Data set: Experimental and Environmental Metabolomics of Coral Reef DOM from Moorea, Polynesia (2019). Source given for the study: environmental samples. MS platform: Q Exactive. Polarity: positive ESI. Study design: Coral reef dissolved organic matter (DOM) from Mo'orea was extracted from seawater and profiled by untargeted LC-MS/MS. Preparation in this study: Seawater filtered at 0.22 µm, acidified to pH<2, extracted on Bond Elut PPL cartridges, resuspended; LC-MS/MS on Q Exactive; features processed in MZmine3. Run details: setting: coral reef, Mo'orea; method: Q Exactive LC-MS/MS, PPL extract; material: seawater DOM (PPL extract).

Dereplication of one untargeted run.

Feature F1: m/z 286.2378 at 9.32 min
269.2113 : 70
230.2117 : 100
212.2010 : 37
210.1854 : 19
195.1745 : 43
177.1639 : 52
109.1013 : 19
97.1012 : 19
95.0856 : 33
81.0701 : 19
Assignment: Ion formula C16H32NO3+; adduct and structure open.
Assigned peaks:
  81.0701: C6H9+
  95.0856: C7H11+ (C9H21NO3 lost)
  97.1012: C7H13+ (C9H19NO3 lost)
  109.1013: C8H13+ (C8H19NO3 lost)
  177.1639: C13H21+ (C3H11NO3 lost)
  195.1745: C13H23O+ (C3H9NO2 lost)
  210.1854: C13H24NO+ (C3H8O2 lost)
  212.2010: C13H26NO+ (C3H6O2 lost)
  230.2117: C13H28NO2+ (C3H4O lost)
  269.2113: C16H29O3+ (NH3 lost)

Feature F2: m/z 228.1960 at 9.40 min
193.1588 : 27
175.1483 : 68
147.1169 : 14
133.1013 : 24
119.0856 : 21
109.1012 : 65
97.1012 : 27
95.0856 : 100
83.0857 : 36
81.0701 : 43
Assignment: Ion formula C13H26NO2+; adduct and structure open. Likely class: Fatty Acyls.
Assigned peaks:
  81.0701: C6H9+ (C7H17NO2 lost)
  83.0857: C6H11+ (C7H15NO2 lost)
  95.0856: C7H11+ (C6H15NO2 lost)
  97.1012: C7H13+ (C6H13NO2 lost)
  109.1012: C8H13+ (C5H13NO2 lost)
  119.0856: C9H11+ (C4H15NO2 lost)
  133.1013: C10H13+ (C3H13NO2 lost)
  147.1169: C11H15+ (C2H11NO2 lost)
  175.1483: C13H19+ (2 H2O + NH3 lost)
  193.1588: C13H21O+ (H2O + NH3 lost)

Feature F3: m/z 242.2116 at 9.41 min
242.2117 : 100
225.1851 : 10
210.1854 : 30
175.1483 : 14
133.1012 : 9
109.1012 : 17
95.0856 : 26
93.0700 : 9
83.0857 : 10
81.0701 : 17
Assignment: Ion formula C14H28NO2+; adduct and structure open.
Assigned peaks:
  81.0701: C6H9+ (C8H19NO2 lost)
  83.0857: C6H11+ (C8H17NO2 lost)
  93.0700: C7H9+ (C7H19NO2 lost)
  95.0856: C7H11+ (C7H17NO2 lost)
  109.1012: C8H13+ (C6H15NO2 lost)
  133.1012: C10H13+ (C4H15NO2 lost)
  175.1483: C13H19+ (CH9NO2 lost)
  210.1854: C13H24NO+ (CH4O lost)
  225.1851: C14H25O2+ (NH3 lost)
  242.2117: precursor

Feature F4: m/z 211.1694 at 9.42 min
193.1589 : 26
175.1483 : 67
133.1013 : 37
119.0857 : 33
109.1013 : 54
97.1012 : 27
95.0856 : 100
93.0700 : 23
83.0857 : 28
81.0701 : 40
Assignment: Ion formula C13H23O2+; adduct and structure open.
Assigned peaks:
  81.0701: C6H9+ (C7H14O2 lost)
  83.0857: C6H11+ (C7H12O2 lost)
  93.0700: C7H9+ (C6H14O2 lost)
  95.0856: C7H11+ (C6H12O2 lost)
  97.1012: C7H13+ (C6H10O2 lost)
  109.1013: C8H13+ (C5H10O2 lost)
  133.1013: C10H13+ (C3H10O2 lost)
  175.1483: C13H19+ (2 H2O lost)
  193.1589: C13H21O+ (H2O lost)

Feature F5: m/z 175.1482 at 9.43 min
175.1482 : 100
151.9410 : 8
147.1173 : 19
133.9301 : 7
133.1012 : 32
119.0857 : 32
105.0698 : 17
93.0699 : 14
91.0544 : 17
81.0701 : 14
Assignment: Ion formula C13H19+; adduct and structure open.
Chance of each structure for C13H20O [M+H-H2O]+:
  2,5,5-trimethyl-1,3,6,7-tetrahydronaphthalen-2-ol, CC1(O)CC=C2C(=CCCC2(C)C)C1, p=0.12
  CC1=CC2=CC(O)CC(C)(C)C2CC1 (in silico), p=0.03
  not listed, p=0.85
Assigned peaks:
  81.0701: C6H9+ (C7H10 lost)
  91.0544: C7H7+ (C6H12 lost)
  93.0699: C7H9+ (C6H10 lost)
  105.0698: C8H9+ (C5H10 lost)
  119.0857: C9H11+ (C4H8 lost)
  133.1012: C10H13+ (C3H6 lost)
  147.1173: C11H15+ (C2H4 lost)
  175.1482: precursor

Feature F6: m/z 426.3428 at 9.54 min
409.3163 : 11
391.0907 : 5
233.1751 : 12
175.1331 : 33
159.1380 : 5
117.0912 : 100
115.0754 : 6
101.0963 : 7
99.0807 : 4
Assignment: Likely formula C21H44O7 ([M+NH4]+, ion C21H48NO7+). Likely class: Organooxygen compounds.
Chance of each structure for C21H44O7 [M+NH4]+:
  CC(O)COC(C)COC(C)COC(C)COC(C)COC(C)COC(C)C (in silico), p=0.14
  CC(C)OC(C)COC(C)COC(C)COC(C)COC(C)COC(C)CO, p=0.06
  CCCOCC(C)OCC(C)OCC(C)OCC(C)OCC(C)OCC(C)O (in silico), p=0.05
  CCCOC(C)COC(C)COC(C)COC(C)COC(C)COC(C)CO (in silico), p=0.03
  not listed, p=0.72
Assigned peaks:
  99.0807: C6H11O+
  101.0963: C6H13O+
  115.0754: C6H11O2+
  117.0912: C6H13O2+
  159.1380: C9H19O2+
  175.1331: C9H19O3+
  233.1751: C12H25O4+ (C9H23NO3 lost)
  409.3163: C21H45O7+ (NH3 lost)

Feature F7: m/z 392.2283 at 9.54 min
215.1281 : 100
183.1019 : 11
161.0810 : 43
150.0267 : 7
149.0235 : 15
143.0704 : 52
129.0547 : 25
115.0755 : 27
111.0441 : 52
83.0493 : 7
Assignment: Likely formula C18H30O8 ([M+NH4]+, ion C18H34NO8+).
Chance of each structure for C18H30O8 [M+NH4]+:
  COC(=O)CCCCC(=O)OCCCCOC(=O)CCCCC(=O)OC, p=0.27
  not listed, p=0.73
Assigned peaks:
  83.0493: C5H7O+
  111.0441: C6H7O2+
  115.0755: C6H11O2+
  129.0547: C6H9O3+
  143.0704: C7H11O3+
  149.0235: C8H5O3+
  161.0810: C7H13O4+
  183.1019: C10H15O3+
  215.1281: C11H19O4+ (C7H15NO4 lost)

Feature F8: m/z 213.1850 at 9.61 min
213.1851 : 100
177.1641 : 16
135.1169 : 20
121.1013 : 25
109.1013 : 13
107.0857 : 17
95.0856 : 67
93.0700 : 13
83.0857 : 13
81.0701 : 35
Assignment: Likely formula C13H24O2 ([M+H]+, ion C13H25O2+).
Assigned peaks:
  81.0701: C6H9+ (C7H16O2 lost)
  83.0857: C6H11+ (C7H14O2 lost)
  93.0700: C7H9+ (C6H16O2 lost)
  95.0856: C7H11+ (C6H14O2 lost)
  107.0857: C8H11+ (C5H14O2 lost)
  109.1013: C8H13+ (C5H12O2 lost)
  135.1169: C10H15+ (C3H10O2 lost)
  177.1641: C13H21+ (2 H2O lost)
  213.1851: precursor

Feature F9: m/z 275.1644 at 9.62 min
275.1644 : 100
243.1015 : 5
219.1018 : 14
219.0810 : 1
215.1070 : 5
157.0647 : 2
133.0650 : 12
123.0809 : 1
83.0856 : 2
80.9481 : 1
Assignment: Ion formula C17H23O3+; adduct and structure open.
Assigned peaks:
  83.0856: C6H11+ (C11H12O3 lost)
  123.0809: C8H11O+ (C9H12O2 lost)
  133.0650: C9H9O+ (C8H14O2 lost)
  157.0647: C11H9O+ (C6H14O2 lost)
  215.1070: C14H15O2+ (C3H8O lost)
  219.1018: C13H15O3+ (C4H8 lost)
  275.1644: precursor

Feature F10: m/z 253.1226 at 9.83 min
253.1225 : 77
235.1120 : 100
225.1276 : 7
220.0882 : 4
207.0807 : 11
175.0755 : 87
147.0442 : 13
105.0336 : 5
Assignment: Ion formula C17H17O2+; adduct and structure open.
Assigned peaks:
  105.0336: C7H5O+ (C10H12O lost)
  147.0442: C9H7O2+ (C8H10 lost)
  175.0755: C11H11O2+ (C6H6 lost)
  207.0807: C15H11O+ (C2H6O lost)
  225.1276: C16H17O+ (CO lost)
  235.1120: C17H15O+ (H2O lost)
  253.1225: precursor

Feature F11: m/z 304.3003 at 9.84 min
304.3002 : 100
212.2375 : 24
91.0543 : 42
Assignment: Benzododecinium, CCCCCCCCCCCC[N+](C)(C)Cc1ccccc1 or a close isomer (C21H38N, [M]+). Likely class: Benzene and substituted derivatives.
Chance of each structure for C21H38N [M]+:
  Benzododecinium, CCCCCCCCCCCC[N+](C)(C)Cc1ccccc1, p=0.97
  not listed, p=0.03
Assigned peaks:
  91.0543: C7H7+
  212.2375: C14H30N+ (C7H8 lost)
  304.3002: precursor

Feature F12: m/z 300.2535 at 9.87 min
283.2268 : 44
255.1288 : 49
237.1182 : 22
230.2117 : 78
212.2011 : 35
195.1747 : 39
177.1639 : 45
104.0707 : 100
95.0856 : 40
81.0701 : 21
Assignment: Ion formula C17H34NO3+; adduct and structure open.
Assigned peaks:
  81.0701: C6H9+
  95.0856: C7H11+
  104.0707: C4H10NO2+ (C13H24O lost)
  195.1747: C13H23O+ (C4H11NO2 lost)
  212.2011: C13H26NO+ (C4H8O2 lost)
  230.2117: C13H28NO2+ (C4H6O lost)
  283.2268: C17H31O3+ (NH3 lost)

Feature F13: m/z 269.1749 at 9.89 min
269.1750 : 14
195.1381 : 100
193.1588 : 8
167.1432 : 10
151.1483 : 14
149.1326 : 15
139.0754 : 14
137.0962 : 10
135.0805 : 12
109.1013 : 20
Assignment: Likely formula C15H24O4 ([M+H]+, ion C15H25O4+).
Assigned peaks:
  109.1013: C8H13+ (C7H12O4 lost)
  135.0805: C9H11O+ (C6H14O3 lost)
  137.0962: C9H13O+ (C6H12O3 lost)
  139.0754: C8H11O2+ (C7H14O2 lost)
  149.1326: C11H17+ (C4H8O4 lost)
  151.1483: C11H19+ (C4H6O4 lost)
  167.1432: C11H19O+ (C4H6O3 lost)
  193.1588: C13H21O+ (C2H4O3 lost)
  195.1381: C12H19O2+ (C3H6O2 lost)
  269.1750: precursor

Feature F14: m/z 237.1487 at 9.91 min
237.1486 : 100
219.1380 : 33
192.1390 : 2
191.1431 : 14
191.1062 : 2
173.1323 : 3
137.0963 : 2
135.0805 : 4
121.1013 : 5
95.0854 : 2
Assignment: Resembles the [M+H]+ spectrum of Terrecyclic Acid (C=C1C(=O)CC2C3CCC(C(=O)O)C12CC3(C)C, m/z 249.1485); the precursor differs by -C. So [M+H]+ of C14H20O3. Treat the relationship as a lead only.
Assigned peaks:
  95.0854: C7H11+ (C7H10O3 lost)
  121.1013: C9H13+ (C5H8O3 lost)
  135.0805: C9H11O+ (C5H10O2 lost)
  173.1323: C13H17+ (CH2O2 + H2O lost)
  191.1431: C13H19O+ (CH2O2 lost)
  219.1380: C14H19O2+ (H2O lost)
  237.1486: precursor

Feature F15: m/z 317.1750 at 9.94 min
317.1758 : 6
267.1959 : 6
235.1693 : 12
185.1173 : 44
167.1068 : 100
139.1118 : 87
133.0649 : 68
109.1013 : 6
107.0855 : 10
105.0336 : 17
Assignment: Ion formula C19H25O4+; adduct and structure open.
Assigned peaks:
  105.0336: C7H5O+
  107.0855: C8H11+
  109.1013: C8H13+
  133.0649: C9H9O+ (C10H16O3 lost)
  139.1118: C9H15O+ (C10H10O3 lost)
  167.1068: C10H15O2+ (C9H10O2 lost)
  185.1173: C10H17O3+ (C9H8O lost)
  235.1693: C15H23O2+ (C4H2O2 lost)
  317.1758: precursor

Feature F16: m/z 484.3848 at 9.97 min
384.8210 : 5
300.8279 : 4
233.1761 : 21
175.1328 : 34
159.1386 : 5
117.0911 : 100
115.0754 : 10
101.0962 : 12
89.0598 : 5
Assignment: Likely formula C24H50O8 ([M+NH4]+, ion C24H54NO8+). Likely class: Organooxygen compounds.
Chance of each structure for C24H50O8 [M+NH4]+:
  CCCOC(C)COC(C)COC(C)COC(C)COC(C)COC(C)COC(C)CO, p=0.20
  CC(O)COC(C)COC(C)COC(C)COC(C)COC(C)COC(C)COC(C)C (in silico), p=0.14
  not listed, p=0.66
Assigned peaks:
  89.0598: C4H9O2+
  101.0962: C6H13O+
  115.0754: C6H11O2+
  117.0911: C6H13O2+
  159.1386: C9H19O2+
  175.1328: C9H19O3+
  233.1761: C12H25O4+

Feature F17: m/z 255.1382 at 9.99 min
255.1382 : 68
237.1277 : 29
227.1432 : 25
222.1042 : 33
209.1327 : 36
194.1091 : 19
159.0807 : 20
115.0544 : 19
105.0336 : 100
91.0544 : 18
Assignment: Ion formula C17H19O2+; adduct and structure open.
Assigned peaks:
  91.0544: C7H7+ (C10H12O2 lost)
  105.0336: C7H5O+ (C10H14O lost)
  115.0544: C9H7+ (C8H12O2 lost)
  159.0807: C11H11O+ (C6H8O lost)
  209.1327: C16H17+ (CH2O2 lost)
  227.1432: C16H19O+ (CO lost)
  237.1277: C17H17O+ (H2O lost)
  255.1382: precursor

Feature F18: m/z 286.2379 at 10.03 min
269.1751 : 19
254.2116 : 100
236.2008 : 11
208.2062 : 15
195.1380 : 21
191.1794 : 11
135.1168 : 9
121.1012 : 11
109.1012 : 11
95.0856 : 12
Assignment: Likely formula C16H31NO3 ([M+H]+, ion C16H32NO3+).
Assigned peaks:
  95.0856: C7H11+ (C9H21NO3 lost)
  109.1012: C8H13+ (C8H19NO3 lost)
  121.1012: C9H13+ (C7H19NO3 lost)
  135.1168: C10H15+ (C6H17NO3 lost)
  191.1794: C14H23+ (C2H9NO3 lost)
  208.2062: C14H26N+ (C2H6O3 lost)
  236.2008: C15H26NO+ (CH6O2 lost)
  254.2116: C15H28NO2+ (CH4O lost)

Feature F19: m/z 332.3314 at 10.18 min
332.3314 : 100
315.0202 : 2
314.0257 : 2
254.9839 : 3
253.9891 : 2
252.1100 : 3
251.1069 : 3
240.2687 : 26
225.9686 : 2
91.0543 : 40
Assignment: Benzyl-dimethyl-tetradecylammonium, CCCCCCCCCCCCCC[N+](C)(C)Cc1ccccc1 or a close isomer (C23H42N, [M]+). Likely class: Benzene and substituted derivatives.
Chance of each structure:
  Benzyl-dimethyl-tetradecylammonium, CCCCCCCCCCCCCC[N+](C)(C)Cc1ccccc1 as [M]+, p=0.44
  N-benzylhexadecan-1-amine, CCCCCCCCCCCCCCCCNCc1ccccc1 as [M+H]+, p=0.04
  Piptamine(antibiotic), CCCCCCCCCCCCCCCN(C)Cc1ccccc1 as [M+H]+, p=0.04
  not listed, p=0.48
Assigned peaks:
  91.0543: C7H7+
  240.2687: C16H34N+ (C7H8 lost)
  332.3314: precursor

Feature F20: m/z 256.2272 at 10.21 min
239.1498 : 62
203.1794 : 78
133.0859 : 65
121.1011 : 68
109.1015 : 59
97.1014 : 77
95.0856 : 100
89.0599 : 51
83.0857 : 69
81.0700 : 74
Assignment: Ion formula C15H30NO2+; adduct and structure open.
Assigned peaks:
  81.0700: C6H9+ (C9H21NO2 lost)
  83.0857: C6H11+ (C9H19NO2 lost)
  95.0856: C7H11+ (C8H19NO2 lost)
  97.1014: C7H13+ (C8H17NO2 lost)
  109.1015: C8H13+ (C7H17NO2 lost)
  121.1011: C9H13+ (C6H17NO2 lost)
  203.1794: C15H23+ (2 H2O + NH3 lost)

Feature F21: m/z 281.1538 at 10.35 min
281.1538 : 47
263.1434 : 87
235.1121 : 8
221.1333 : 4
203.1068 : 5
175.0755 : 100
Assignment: Likely formula C19H20O2 ([M+H]+, ion C19H21O2+).
Assigned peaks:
  175.0755: C11H11O2+ (C8H10 lost)
  203.1068: C13H15O2+ (C6H6 lost)
  221.1333: C17H17+ (C2H4O2 lost)
  235.1121: C17H15O+ (C2H6O lost)
  263.1434: C19H19O+ (H2O lost)
  281.1538: precursor

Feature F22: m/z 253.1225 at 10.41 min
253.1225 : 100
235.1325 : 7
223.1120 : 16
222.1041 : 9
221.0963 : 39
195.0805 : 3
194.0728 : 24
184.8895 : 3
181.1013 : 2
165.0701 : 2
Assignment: Ion formula C17H17O2+; adduct and structure open.
Assigned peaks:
  165.0701: C13H9+ (C4H8O2 lost)
  181.1013: C14H13+ (C3H4O2 lost)
  195.0805: C14H11O+ (C3H6O lost)
  221.0963: C16H13O+ (CH4O lost)
  223.1120: C16H15O+ (CH2O lost)
  253.1225: precursor

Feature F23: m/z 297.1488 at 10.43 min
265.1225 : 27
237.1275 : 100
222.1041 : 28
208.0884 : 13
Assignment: Ion formula C19H21O3+; adduct and structure open.
Assigned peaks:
  237.1275: C17H17O+ (C2H4O2 lost)
  265.1225: C18H17O2+ (CH4O lost)

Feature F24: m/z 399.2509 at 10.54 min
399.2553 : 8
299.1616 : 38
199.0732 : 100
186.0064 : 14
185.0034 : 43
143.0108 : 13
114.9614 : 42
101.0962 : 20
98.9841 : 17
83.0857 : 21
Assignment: Tri(butoxyethyl)phosphate, CCCCOCCOP(=O)(OCCOCCCC)OCCOCCCC or a close isomer (C18H39O7P, [M+H]+). Likely class: Organic phosphoric acids and derivatives.
Chance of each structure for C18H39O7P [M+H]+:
  Tri(butoxyethyl)phosphate, CCCCOCCOP(=O)(OCCOCCCC)OCCOCCCC, p=0.52
  tris[1-(2-methylpropoxy)ethyl] phosphate, CC(C)COC(C)OP(=O)(OC(C)OCC(C)C)OC(C)OCC(C)C, p=0.09
  not listed, p=0.39
Assigned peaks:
  83.0857: C6H11+
  98.9841: H4O4P+
  101.0962: C6H13O+
  143.0108: C2H8O5P+
  199.0732: C6H16O5P+
  299.1616: C12H28O6P+ (C6H12O lost)
  399.2553: precursor

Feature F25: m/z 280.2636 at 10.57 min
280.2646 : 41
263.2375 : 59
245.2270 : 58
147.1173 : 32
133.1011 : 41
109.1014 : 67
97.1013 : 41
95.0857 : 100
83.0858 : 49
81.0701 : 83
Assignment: Ion formula C18H34NO+; adduct and structure open.
Assigned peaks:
  81.0701: C6H9+ (C12H25NO lost)
  83.0858: C6H11+ (C12H23NO lost)
  95.0857: C7H11+ (C11H23NO lost)
  97.1013: C7H13+ (C11H21NO lost)
  109.1014: C8H13+ (C10H21NO lost)
  133.1011: C10H13+ (C8H21NO lost)
  147.1173: C11H15+ (C7H19NO lost)
  245.2270: C18H29+ (H2O + NH3 lost)
  263.2375: C18H31O+ (NH3 lost)
  280.2646: precursor

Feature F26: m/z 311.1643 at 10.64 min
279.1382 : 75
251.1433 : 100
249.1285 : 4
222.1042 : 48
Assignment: Ion formula C20H23O3+; adduct and structure open.
Assigned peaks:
  249.1285: C18H17O+ (C2H6O2 lost)
  251.1433: C18H19O+ (C2H4O2 lost)
  279.1382: C19H19O2+ (CH4O lost)

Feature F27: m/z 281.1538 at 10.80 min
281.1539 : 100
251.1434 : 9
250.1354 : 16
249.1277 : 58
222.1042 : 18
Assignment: Ion formula C19H21O2+; adduct and structure open.
Assigned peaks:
  249.1277: C18H17O+ (CH4O lost)
  251.1434: C18H19O+ (CH2O lost)
  281.1539: precursor

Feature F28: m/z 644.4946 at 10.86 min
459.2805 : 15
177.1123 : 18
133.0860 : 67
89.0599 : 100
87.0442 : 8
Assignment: Level 3: related to the [M+NH4]+ ion of Polidocanol, CCCCCCCCCCCCOCCOCCOCCOCCOCCOCCOCCOCCOCCO, with +C2H4O (+44.0262 Da). So [M+NH4]+ of C32H66O11. The formula is firmer than the structure.
Assigned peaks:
  87.0442: C4H7O2+
  89.0599: C4H9O2+
  133.0860: C6H13O3+
  177.1123: C8H17O4+
  459.2805: C20H43O11+ (C12H27N lost)

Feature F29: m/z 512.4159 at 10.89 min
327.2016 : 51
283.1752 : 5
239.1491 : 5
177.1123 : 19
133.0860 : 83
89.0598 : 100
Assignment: Likely formula C26H54O8 ([M+NH4]+, ion C26H58NO8+). Likely class: Organooxygen compounds.
Chance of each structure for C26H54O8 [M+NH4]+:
  Dodecylheptaglycol, CCCCCCCCCCCCOCCOCCOCCOCCOCCOCCOCCO, p=0.30
  CCCCCCCCCCC(C)OCCOCCOCCOCCOCCOCCOCCO (in silico), p=0.05
  not listed, p=0.65
Assigned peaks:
  89.0598: C4H9O2+
  133.0860: C6H13O3+
  177.1123: C8H17O4+
  239.1491: C10H23O6+
  283.1752: C12H27O7+
  327.2016: C14H31O8+ (C12H27N lost)

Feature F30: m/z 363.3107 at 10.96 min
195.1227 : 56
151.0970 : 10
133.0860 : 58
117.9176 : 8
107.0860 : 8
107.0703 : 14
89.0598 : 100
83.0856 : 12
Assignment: Likely formula C20H42O5 ([M+H]+, ion C20H43O5+). Likely class: Organooxygen compounds.
Chance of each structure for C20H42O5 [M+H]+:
  3,6,9,12-Tetraoxatetracosan-1-ol, CCCCCCCCCCCCOCCOCCOCCOCCO, p=0.30
  2-[2-[2-(2-dodecan-2-yloxyethoxy)ethoxy]ethoxy]ethanol, CCCCCCCCCCC(C)OCCOCCOCCOCCO, p=0.08
  not listed, p=0.62
Assigned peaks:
  83.0856: C6H11+
  107.0703: C4H11O3+
  107.0860: C8H11+
  151.0970: C6H15O4+
  195.1227: C8H19O5+ (C12H24 lost)
